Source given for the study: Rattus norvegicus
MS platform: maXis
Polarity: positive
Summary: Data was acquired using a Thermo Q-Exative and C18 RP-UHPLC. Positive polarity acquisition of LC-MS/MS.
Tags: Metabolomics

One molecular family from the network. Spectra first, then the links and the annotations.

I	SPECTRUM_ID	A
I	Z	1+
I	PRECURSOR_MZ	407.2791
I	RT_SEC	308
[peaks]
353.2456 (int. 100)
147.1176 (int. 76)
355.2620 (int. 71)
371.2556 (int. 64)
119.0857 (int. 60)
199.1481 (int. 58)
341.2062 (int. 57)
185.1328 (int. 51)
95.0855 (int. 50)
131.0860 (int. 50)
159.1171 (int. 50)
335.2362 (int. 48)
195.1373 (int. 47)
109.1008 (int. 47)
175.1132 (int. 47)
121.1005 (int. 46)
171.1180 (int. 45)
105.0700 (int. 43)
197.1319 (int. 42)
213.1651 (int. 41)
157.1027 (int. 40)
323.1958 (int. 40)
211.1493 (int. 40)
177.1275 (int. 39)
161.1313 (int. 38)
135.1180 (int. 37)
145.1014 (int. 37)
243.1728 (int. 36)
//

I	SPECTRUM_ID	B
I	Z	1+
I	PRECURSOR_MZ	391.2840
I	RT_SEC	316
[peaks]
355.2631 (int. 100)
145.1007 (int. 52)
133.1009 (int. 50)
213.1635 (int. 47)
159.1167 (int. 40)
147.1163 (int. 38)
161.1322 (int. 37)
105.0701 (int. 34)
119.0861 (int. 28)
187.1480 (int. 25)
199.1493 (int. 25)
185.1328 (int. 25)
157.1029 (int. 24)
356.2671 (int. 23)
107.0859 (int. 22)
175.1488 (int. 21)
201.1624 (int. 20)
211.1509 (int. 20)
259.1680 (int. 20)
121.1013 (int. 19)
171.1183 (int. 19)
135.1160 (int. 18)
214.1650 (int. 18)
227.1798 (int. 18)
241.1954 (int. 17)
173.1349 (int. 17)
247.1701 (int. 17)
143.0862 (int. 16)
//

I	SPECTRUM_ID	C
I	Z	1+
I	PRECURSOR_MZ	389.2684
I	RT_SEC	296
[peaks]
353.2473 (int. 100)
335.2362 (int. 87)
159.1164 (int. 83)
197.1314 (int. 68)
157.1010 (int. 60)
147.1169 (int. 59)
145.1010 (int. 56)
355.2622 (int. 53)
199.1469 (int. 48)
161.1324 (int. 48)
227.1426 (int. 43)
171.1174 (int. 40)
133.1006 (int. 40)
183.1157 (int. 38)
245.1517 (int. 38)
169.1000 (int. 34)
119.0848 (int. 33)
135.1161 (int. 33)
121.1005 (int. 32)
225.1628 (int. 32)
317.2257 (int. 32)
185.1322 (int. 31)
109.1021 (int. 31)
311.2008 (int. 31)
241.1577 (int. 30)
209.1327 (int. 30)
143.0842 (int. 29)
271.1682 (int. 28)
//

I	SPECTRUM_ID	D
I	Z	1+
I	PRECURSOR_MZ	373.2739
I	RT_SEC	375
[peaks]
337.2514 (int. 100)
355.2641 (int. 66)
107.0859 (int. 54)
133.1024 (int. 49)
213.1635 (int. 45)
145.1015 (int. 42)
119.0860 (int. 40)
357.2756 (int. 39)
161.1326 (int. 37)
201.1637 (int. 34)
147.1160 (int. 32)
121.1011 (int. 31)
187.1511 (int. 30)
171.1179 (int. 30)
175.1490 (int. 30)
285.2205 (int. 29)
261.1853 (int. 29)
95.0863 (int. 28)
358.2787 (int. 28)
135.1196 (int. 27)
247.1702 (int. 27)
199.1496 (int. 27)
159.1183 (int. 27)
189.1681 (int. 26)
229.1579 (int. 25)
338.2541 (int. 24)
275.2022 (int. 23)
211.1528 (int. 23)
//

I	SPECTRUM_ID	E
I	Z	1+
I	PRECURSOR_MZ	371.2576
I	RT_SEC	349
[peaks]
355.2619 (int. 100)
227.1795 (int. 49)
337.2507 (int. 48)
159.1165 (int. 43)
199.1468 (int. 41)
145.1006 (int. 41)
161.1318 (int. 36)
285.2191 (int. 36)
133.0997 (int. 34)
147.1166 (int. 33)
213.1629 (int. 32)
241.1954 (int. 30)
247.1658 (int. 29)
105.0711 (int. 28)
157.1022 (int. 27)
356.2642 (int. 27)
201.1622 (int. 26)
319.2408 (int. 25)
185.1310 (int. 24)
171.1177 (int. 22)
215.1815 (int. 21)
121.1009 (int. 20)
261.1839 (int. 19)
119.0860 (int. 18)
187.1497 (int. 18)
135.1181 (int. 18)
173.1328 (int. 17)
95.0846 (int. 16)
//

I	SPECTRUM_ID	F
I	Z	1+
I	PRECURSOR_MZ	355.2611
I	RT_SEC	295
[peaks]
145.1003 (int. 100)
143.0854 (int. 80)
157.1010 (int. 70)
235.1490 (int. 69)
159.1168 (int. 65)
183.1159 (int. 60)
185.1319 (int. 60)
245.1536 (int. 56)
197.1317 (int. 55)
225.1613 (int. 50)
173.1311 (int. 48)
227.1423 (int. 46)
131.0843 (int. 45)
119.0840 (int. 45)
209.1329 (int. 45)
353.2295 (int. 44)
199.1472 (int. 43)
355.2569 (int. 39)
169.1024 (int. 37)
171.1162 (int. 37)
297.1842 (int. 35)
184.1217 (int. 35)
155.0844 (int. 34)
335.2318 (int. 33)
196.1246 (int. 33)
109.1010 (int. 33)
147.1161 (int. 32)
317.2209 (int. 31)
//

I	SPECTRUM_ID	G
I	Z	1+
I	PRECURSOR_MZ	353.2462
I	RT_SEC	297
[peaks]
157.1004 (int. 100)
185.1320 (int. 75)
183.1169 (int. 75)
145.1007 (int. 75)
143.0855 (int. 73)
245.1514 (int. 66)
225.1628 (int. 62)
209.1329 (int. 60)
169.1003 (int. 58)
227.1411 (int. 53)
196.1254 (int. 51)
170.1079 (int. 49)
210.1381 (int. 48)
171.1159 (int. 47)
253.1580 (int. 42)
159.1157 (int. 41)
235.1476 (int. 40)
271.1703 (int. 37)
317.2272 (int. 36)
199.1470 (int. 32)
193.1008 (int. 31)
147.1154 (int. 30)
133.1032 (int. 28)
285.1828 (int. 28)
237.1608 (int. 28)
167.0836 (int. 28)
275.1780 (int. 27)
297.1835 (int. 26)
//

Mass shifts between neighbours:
B = C +H2 (2.0157)
B = E +H4O (20.0264)
B = D +H2O (18.0101)
A = C +H2O (18.0107)
C = F +H2O2 (34.0072)
F = G +H2 (2.0150)

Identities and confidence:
B: [M+H-H2O]+ of cholic acid (C24H40O5); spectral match. CC(CCC(=O)O)C1CCC2C3C(O)CC4CC(O)CCC4(C)C3CC(O)C12C The spectrum does not separate it from 3a,4b,7a-trihydroxy-5b-cholanoic acid (CC(CCC(=O)O)C1CCC2C3C(O)CC4C(O)C(O)CCC4(C)C3CCC12C).
C: Composition C24H37O4+; not identified further. Class: Steroids and steroid derivatives.
E: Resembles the [M+H-2H2O]+ spectrum of 6a,12a-Dihydroxylithocholic acid (CC(CCC(=O)O)C1CCC2C3CC(O)C4CC(O)CCC4(C)C3CC(O)C12C, m/z 373.2737); the precursor differs by -H2. (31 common, 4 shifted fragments) Ion formula C24H35O3+. The formula is firmer than the structure.
D: Composition C24H37O3+; not identified further. Class: Steroids and steroid derivatives.
A: Likely formula C24H38O5 ([M+H]+, ion C24H39O5+). Class: Steroids and steroid derivatives.
F: Composition C24H35O2+; not identified further. Possibly formed in the source.
G: Composition C24H33O2+; not identified further.
